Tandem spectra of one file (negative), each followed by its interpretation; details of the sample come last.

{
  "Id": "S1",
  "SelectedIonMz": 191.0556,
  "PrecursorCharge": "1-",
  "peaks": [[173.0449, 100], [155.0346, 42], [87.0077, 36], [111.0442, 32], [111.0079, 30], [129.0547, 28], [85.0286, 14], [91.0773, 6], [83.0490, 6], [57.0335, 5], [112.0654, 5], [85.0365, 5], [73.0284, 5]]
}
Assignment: Best ion formula, uncertain: C7H11O6-. Eluted at 8.7 min. CE 35.
Peaks: 173.0449 C7H9O5- loss of H2O | 155.0346 C7H7O4- loss of 2 H2O | 129.0547 C6H9O3- loss of CH2O3 | 111.0442 C6H7O2- loss of CH4O4 | 111.0079 C5H3O3- loss of C2H8O3 | 91.0773 C4H11O2- loss of C3O4 | 87.0077 C3H3O3- | 85.0286 C4H5O2- | 83.0490 C5H7O- | 73.0284 C3H5O2- | 57.0335 C3H5O-

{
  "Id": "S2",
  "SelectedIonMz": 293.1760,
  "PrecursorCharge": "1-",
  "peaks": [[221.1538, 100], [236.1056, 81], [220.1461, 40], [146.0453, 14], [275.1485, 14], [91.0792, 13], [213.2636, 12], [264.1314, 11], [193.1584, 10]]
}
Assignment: C17H25O4-; most likely C17H26O4 as [M-H]-. No structure assigned. Eluted at 8.9 min. CE 35.
Peaks: 221.1538 C14H21O2- loss of C3H4O2 | 193.1584 C13H21O-
Structure candidates for C17H26O4 [M-H]-, most likely first: CC(C)(C)C1=CC(O)(CCC(=O)O)C=C(C(C)(C)C)C1=O, p=0.33 | 2-(3,5-ditert-butyl-4-hydroxyphenoxy)propanoic acid, CC(Oc1cc(C(C)(C)C)c(O)c(C(C)(C)C)c1)C(=O)O, p=0.10 | not listed, p=0.57

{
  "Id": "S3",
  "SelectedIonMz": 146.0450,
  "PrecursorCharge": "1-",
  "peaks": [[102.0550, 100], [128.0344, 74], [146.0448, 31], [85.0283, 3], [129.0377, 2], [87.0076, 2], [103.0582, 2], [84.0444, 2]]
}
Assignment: Composition C5H8NO4-; not identified further. Class: Carboxylic acids and derivatives. Eluted at 9.1 min. CE 35.
Peaks: 146.0448 C5H8NO4- precursor | 128.0344 C5H6NO3- loss of H2O | 102.0550 C4H8NO2- loss of CO2

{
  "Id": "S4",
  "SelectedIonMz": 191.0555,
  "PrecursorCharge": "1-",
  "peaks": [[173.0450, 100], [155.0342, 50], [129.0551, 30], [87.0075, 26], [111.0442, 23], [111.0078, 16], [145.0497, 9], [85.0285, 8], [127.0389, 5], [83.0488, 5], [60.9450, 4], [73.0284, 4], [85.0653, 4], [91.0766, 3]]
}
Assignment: Best ion formula, uncertain: C7H11O6-. Eluted at 9.5 min. CE 35.
Peaks: 173.0450 C7H9O5- loss of H2O | 155.0342 C7H7O4- loss of 2 H2O | 145.0497 C6H9O4- loss of CH2O2 | 129.0551 C6H9O3- loss of CH2O3 | 127.0389 C6H7O3- loss of CH2O2 + H2O | 111.0442 C6H7O2- loss of CH4O4 | 111.0078 C5H3O3- loss of C2H8O3 | 87.0075 C3H3O3- | 85.0285 C4H5O2- | 83.0488 C5H7O-

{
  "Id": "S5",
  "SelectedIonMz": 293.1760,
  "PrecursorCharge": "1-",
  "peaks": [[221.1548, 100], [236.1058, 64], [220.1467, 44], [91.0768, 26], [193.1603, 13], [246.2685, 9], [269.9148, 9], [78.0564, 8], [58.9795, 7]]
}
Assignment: C17H25O4-; most likely C17H26O4 as [M-H]-. No structure assigned. Eluted at 10.1 min. CE 35.
Peaks: 221.1548 C14H21O2- loss of C3H4O2 | 193.1603 C13H21O- | 91.0768 C4H11O2-
Structure candidates for C17H26O4 [M-H]-, most likely first: CC(C)(C)C1=CC(O)(CCC(=O)O)C=C(C(C)(C)C)C1=O, p=0.33 | 2-(3,5-ditert-butyl-4-hydroxyphenoxy)propanoic acid, CC(Oc1cc(C(C)(C)C)c(O)c(C(C)(C)C)c1)C(=O)O, p=0.10 | not listed, p=0.57

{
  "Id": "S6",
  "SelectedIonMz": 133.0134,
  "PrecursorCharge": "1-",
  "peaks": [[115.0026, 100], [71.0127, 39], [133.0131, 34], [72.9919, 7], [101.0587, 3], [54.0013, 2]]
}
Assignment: Composition C4H5O5-; not identified further. Eluted at 10.2 min. CE 35.
Peaks: 133.0131 C4H5O5- precursor | 115.0026 C4H3O4- loss of H2O | 72.9919 C2HO3- loss of C2H4O2 | 71.0127 C3H3O2- loss of CH2O3

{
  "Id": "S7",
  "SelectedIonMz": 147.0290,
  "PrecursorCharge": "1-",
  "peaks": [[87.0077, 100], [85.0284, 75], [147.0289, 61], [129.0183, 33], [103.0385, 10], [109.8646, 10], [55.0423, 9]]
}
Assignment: Composition C5H7O5-; not identified further. Eluted at 10.8 min. CE 35.
Peaks: 147.0289 C5H7O5- precursor | 129.0183 C5H5O4- loss of H2O | 87.0077 C3H3O3- loss of C2H4O2 | 85.0284 C4H5O2- loss of CH2O3

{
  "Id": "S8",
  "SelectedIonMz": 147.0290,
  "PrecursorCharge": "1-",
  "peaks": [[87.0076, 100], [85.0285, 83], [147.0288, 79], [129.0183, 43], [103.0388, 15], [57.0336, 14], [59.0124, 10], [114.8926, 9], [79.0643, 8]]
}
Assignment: Composition C5H7O5-; not identified further. Eluted at 11.3 min. CE 35.
Peaks: 147.0288 C5H7O5- precursor | 129.0183 C5H5O4- loss of H2O | 103.0388 C4H7O3- loss of CO2 | 87.0076 C3H3O3- loss of C2H4O2 | 85.0285 C4H5O2- loss of CH2O3 | 59.0124 C2H3O2- loss of C3H4O3 | 57.0336 C3H5O- loss of C2H2O4

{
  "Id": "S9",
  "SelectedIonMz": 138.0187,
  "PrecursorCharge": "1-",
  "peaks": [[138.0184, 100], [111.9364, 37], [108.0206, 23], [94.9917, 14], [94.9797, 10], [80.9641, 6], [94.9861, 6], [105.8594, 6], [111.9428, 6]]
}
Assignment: Unassigned. Eluted at 14.7 min. CE 35.

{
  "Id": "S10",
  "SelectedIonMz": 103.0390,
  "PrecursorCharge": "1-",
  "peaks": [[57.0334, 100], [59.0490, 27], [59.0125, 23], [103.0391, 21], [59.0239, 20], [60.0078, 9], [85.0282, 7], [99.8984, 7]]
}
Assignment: The ion is best explained as C4H7O3-. Eluted at 15.2 min. CE 35.
Peaks: 103.0391 C4H7O3- precursor | 85.0282 C4H5O2- loss of H2O | 59.0490 C3H7O- loss of CO2 | 59.0125 C2H3O2- loss of C2H4O | 57.0334 C3H5O- loss of CH2O2

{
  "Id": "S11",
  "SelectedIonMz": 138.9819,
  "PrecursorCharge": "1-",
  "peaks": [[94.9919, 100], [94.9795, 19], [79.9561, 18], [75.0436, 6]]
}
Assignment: Composition CH3N2O4S-; not identified further. Eluted at 17.7 min. CE 35.

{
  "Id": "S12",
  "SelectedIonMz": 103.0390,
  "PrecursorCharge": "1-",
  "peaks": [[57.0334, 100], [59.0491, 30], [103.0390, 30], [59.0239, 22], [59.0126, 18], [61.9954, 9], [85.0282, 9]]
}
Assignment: Best ion formula, uncertain: C4H7O3-. Possibly formed in the source. Eluted at 18.3 min. CE 35.
Peaks: 103.0390 C4H7O3- precursor | 85.0282 C4H5O2- loss of H2O | 59.0491 C3H7O- loss of CO2 | 59.0126 C2H3O2- loss of C2H4O | 57.0334 C3H5O- loss of CH2O2

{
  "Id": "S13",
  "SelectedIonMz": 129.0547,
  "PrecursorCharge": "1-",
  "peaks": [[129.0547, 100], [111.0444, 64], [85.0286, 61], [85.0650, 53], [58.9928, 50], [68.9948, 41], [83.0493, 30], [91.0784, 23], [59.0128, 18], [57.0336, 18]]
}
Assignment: Best ion formula, uncertain: C6H9O3-. Eluted at 21.8 min. CE 35.
Peaks: 129.0547 C6H9O3- precursor | 111.0444 C6H7O2- loss of H2O | 85.0650 C5H9O- loss of CO2 | 85.0286 C4H5O2- loss of C2H4O | 83.0493 C5H7O- loss of CH2O2 | 59.0128 C2H3O2- loss of C4H6O | 57.0336 C3H5O- loss of C3H4O2

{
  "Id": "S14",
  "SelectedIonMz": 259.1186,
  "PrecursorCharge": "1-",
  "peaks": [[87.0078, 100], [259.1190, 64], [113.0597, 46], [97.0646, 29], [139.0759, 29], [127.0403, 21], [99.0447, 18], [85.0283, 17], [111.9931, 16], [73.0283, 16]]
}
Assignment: Precursor ion composition C12H19O6-; no structure assigned. Eluted at 27.0 min. CE 35.
Peaks: 259.1190 C12H19O6- precursor | 139.0759 C8H11O2- | 127.0403 C6H7O3- | 113.0597 C6H9O2- | 99.0447 C5H7O2- | 97.0646 C6H9O- | 87.0078 C3H3O3- | 85.0283 C4H5O2- | 73.0283 C3H5O2-

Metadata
Species: Mus musculus
Instrument: Thermo Q Exactive Orbitrap
Treatment: IL-2 and IL-15 stimulation
Material: primary NK cells from spleen
Data set: Primary human and mouse NK cell metabolomics
